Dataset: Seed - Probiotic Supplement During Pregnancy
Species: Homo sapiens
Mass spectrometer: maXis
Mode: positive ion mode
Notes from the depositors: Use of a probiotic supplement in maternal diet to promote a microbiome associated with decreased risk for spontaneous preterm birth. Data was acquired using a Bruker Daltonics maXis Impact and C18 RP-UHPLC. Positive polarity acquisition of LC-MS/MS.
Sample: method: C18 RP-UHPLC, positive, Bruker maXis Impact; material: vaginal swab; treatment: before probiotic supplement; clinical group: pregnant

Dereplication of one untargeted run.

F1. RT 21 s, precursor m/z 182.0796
77.038 4 C6H5+ phenyl
91.053 100 C7H7+ benzyl/tropylium
92.056 10
95.047 40 C6H7O+ (loss of C3H5NO2)
96.051 3
103.053 3 C8H7+ (loss of CH5NO3)
105.042 4
107.047 19 C7H7O+ hydroxybenzyl
109.062 5 C7H9O+ (loss of C2H3NO2)
117.056 2
118.063 7 C8H8N+ (loss of CH2O2 + H2O)
119.047 66 C8H7O+ (loss of CH5NO2)
120.051 5
123.042 49 C7H7O2+ (loss of C2H5NO)
124.046 4
136.074 61 C8H10NO+ tyrosine immonium
137.077 5
147.042 6 C9H7O2+ (loss of H2O + NH3)
ID: Putatively Tyrosine (C9H11NO3, [M+H]+): NC(Cc1ccc(O)cc1)C(=O)O

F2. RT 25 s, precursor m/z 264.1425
85.026 4 C4H5O2+
86.095 30 C5H12N+
87.030 12
98.096 7 C6H12N+
100.110 3
126.053 3
128.105 12 C7H14NO+
131.055 15
132.102 11 C6H14NO2+
133.101 3
182.117 23 C10H16NO2+ (loss of CH6O4)
183.119 4
200.126 100 C10H18NO3+ (loss of CH2O2 + H2O)
201.132 8
210.114 5
228.120 19 C11H18NO4+ (loss of 2 H2O)
229.121 3
246.132 13 C11H20NO5+ (loss of H2O)
ID: C11H22NO6+; most likely C11H21NO6 as [M+H]+. No structure assigned. Confidence 0.99.
Ranked candidates for C11H21NO6 [M+H]+: CC(C)CC(NCC(=O)C(O)C(O)CO)C(=O)O, p=0.19; CC(C)CC(NCC1(O)OCC(O)C1O)C(=O)O (in silico), p=0.16; other, p=0.65

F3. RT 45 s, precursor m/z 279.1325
70.064 6 C4H8N+
91.053 21 C7H7+
92.056 5
109.061 6
116.069 23 C5H10NO2+
117.060 4
119.048 18 C8H7O+
136.074 100 C8H10NO+
137.077 5
141.099 5
259.106 5
ID: Formula C14H18N2O4, ion [M+H]+. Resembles tyrosyl-proline (NC(Cc1ccc(O)cc1)C(=O)N1CCCC1C(=O)O) but not peak for peak; possibly an isomer.

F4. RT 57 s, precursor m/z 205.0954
91.052 6 C7H7+
115.052 24 C9H7+ (loss of C2H6N2O2)
117.056 13
118.063 90 C8H8N+ (loss of C3H5NO2)
119.067 8
130.062 17 C9H8N+ indolylmethyl (quinolinium)
131.067 3
132.079 32 C9H10N+ (loss of C2H3NO2)
133.082 3
142.063 20 C10H8N+ (loss of CH5NO2)
143.071 49
144.078 35 C10H10N+ (loss of CH3NO2)
146.058 100 C9H8NO+ (loss of C2H5NO)
147.061 12
155.057 3
159.089 18 C10H11N2+ tryptophan immonium
170.058 18 C11H8NO+ (loss of H2O + NH3)
188.069 13 C11H10NO2+ (loss of NH3)
ID: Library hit: Tryptophan; C11H12N2O2; [M+H]+; NC(Cc1c[nH]c2ccccc12)C(=O)O. Stereochemistry is not determined.

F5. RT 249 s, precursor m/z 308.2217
122.056 6
136.071 8
149.082 5
179.129 13
192.134 7
262.217 16
263.221 6
290.211 100 C18H28NO2+ (loss of H2O)
291.214 12
308.220 96 precursor
ID: C18H30NO3+; most likely C18H29NO3 as [M+H]+. No structure assigned. Confidence 1.00.

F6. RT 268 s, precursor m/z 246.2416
88.075 12
102.085 6
103.094 5
106.084 11
122.985 5
202.216 6 C12H28NO+ (loss of C2H4O)
228.231 27 C14H30NO+ (loss of H2O)
229.234 5
246.242 100 precursor
ID: The ion is C14H32NO2+. Confidence 1.00.

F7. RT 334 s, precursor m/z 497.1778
129.049 2 C4H10NaO3+
157.082 2 C6H14NaO3+
233.044 1
233.077 46
234.080 4
277.069 4 C14H13O6+
305.099 1
381.093 31 C19H18NaO7+
382.095 6
497.178 100 precursor
ID: C25H30NaO9+; most likely C25H30O9 as [M+Na]+. No structure assigned. Class: Benzene and substituted derivatives. Confidence 0.92.

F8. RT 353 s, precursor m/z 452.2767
97.103 7
105.035 10
135.114 7 C10H15+
149.058 70 C9H9O2+
155.011 8
280.262 18 C18H34NO+
311.255 100 C19H35O3+
312.260 34
334.091 11
ID: Level 3: LPE 16:1 | C21H42NO7P | [M+H]+. Double-bond position and branching are not determined.
